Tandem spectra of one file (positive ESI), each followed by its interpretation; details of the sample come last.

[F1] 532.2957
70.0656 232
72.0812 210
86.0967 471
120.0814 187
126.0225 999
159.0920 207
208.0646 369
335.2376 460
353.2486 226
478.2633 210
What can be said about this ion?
Ion C26H46NO8S+, likely [M+H]+ of C26H45NO8S; structure open. Class: Steroids and steroid derivatives. Confidence 0.93. It comes off at 2.8 min.
Ranked candidates for C26H45NO8S [M+H]+: CC(CCC(=O)NCCS(=O)(=O)O)C1CCC2(O)C3C(O)CC4CC(O)CC(O)C4(C)C3CCC12C, p=4%; CC(CCC(=O)NCCS(=O)(=O)O)C1CCC2C3C(O)C(O)C4CC(O)CCC4(C)C3CC(O)C12C (in silico), p=3%; CC(CCC(=O)NCCS(=O)(=O)O)C1C(O)CC2C3C(O)C(O)C4CC(O)CCC4(C)C3CCC21C (in silico), p=3%; none of these, p=90%

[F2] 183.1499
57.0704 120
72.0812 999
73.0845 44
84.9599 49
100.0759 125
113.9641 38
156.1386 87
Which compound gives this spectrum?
The ion is C10H19N2O+. Confidence 1.00. It comes off at 2.9 min.

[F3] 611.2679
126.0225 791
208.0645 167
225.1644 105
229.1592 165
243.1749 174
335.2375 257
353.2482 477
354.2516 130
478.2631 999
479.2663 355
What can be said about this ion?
Ion C26H47N2O10S2+, likely [M+NH4]+ of C26H43NO10S2; structure open. Confidence 0.96. It comes off at 2.9 min.
Ranked candidates for C26H43NO10S2 [M+NH4]+: Taurocholenate sulfate, CC(C=CC(=O)NCCS(=O)(=O)O)C1CCC2C3C(O)CC4CC(OS(=O)(=O)O)CCC4(C)C3CC(O)C12C, p=10%; CC(CCC(=O)NCCS(=O)(=O)O)C1CCC2C3C(OS(=O)(=O)O)CC4CC(=O)CCC4(C)C3CC(O)C12C (in silico), p=7%; CC(CCC(=O)NCCS(=O)(=O)O)C1CCC2C3C(O)CC4CC(=O)CCC4(C)C3CC(OS(=O)(=O)O)C12C (in silico), p=4%; none of these, p=79%

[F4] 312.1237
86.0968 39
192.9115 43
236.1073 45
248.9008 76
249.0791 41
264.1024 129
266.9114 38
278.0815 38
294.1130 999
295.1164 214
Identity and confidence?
The ion is C18H18NO4+. Confidence 0.91. It comes off at 2.9 min.

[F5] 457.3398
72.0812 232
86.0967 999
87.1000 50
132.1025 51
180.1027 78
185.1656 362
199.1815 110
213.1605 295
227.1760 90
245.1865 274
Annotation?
Ion C23H45N4O5+, likely [M+H]+ of C23H44N4O5; structure open. Confidence 1.00. It comes off at 2.9 min.

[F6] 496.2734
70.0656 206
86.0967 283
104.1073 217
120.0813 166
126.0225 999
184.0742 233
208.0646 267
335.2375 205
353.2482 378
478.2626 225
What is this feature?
Ion C26H42NO6S+, likely [M+H]+ of C26H41NO6S; structure open. Confidence 0.77. It comes off at 2.9 min.
Ranked candidates for C26H41NO6S [M+H]+: CC(CCC(=O)NCCS(=O)(=O)O)C1CCC2C3CCC4CC(=O)CCC4(C)C3=CC(O)C12C (in silico), p=12%; CC(CCC(=O)NCCS(=O)(=O)O)C1CCC2C3CC(O)C4=CC(=O)CCC4(C)C3CCC12C (in silico), p=4%; none of these, p=84%

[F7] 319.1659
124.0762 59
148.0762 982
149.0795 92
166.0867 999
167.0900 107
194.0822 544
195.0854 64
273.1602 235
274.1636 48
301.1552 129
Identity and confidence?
The ion is C17H23N2O4+. Confidence 1.00. It comes off at 2.9 min.

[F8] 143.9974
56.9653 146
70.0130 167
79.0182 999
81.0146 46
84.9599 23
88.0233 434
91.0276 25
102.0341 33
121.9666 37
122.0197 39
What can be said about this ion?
No annotation. It comes off at 2.9 min.

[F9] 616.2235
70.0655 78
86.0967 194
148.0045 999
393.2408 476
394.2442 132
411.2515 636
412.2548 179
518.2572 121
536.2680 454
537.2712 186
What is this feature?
Ion C26H43NNaO10S2+, likely [M+Na]+ of C26H43NO10S2; structure open. Confidence 0.98. It comes off at 3.0 min.
Ranked candidates for C26H43NO10S2 [M+Na]+: CC(CCC(=O)NCCS(=O)(=O)O)C1CCC2C3C(=O)CC4CC(OS(=O)(=O)O)CCC4(C)C3CC(O)C12C (in silico), p=7%; CC(CCC(=O)NCCS(=O)(=O)O)C1CCC2C3C(OS(=O)(=O)O)CC4CC(=O)CCC4(C)C3CC(O)C12C (in silico), p=4%; none of these, p=89%

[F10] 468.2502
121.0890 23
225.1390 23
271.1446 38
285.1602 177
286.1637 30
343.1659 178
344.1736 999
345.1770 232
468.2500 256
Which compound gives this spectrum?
No confident match or formula. It comes off at 3.0 min.

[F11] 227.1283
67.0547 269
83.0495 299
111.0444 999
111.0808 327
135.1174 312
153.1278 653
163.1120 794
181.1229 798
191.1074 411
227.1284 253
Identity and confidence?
The ion is C12H19O4+. May be an in-source fragment. Confidence 1.00. It comes off at 3.0 min.

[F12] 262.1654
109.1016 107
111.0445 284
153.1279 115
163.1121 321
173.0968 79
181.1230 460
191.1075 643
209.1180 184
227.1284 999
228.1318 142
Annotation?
Ion C12H24NO5+, likely [M+NH4]+ of C12H20O5; structure open. Confidence 0.99. It comes off at 3.0 min.
Ranked candidates for C12H20O5 [M+NH4]+: 4-Oxododecanedioic acid, O=C(O)CCCCCCCC(=O)CCC(=O)O, p=30%; 6-Oxododecanedioic acid, O=C(O)CCCCCC(=O)CCCCC(=O)O, p=4%; none of these, p=66%

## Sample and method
Species: Mus musculus
Instrument: Q-Exactive
Preparation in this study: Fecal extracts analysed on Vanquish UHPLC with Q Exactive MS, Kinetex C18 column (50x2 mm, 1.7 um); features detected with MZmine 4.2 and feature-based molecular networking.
Genotype: Apoe knockout
Material: feces
Data set: ApoEKO IHC mousegut
Repository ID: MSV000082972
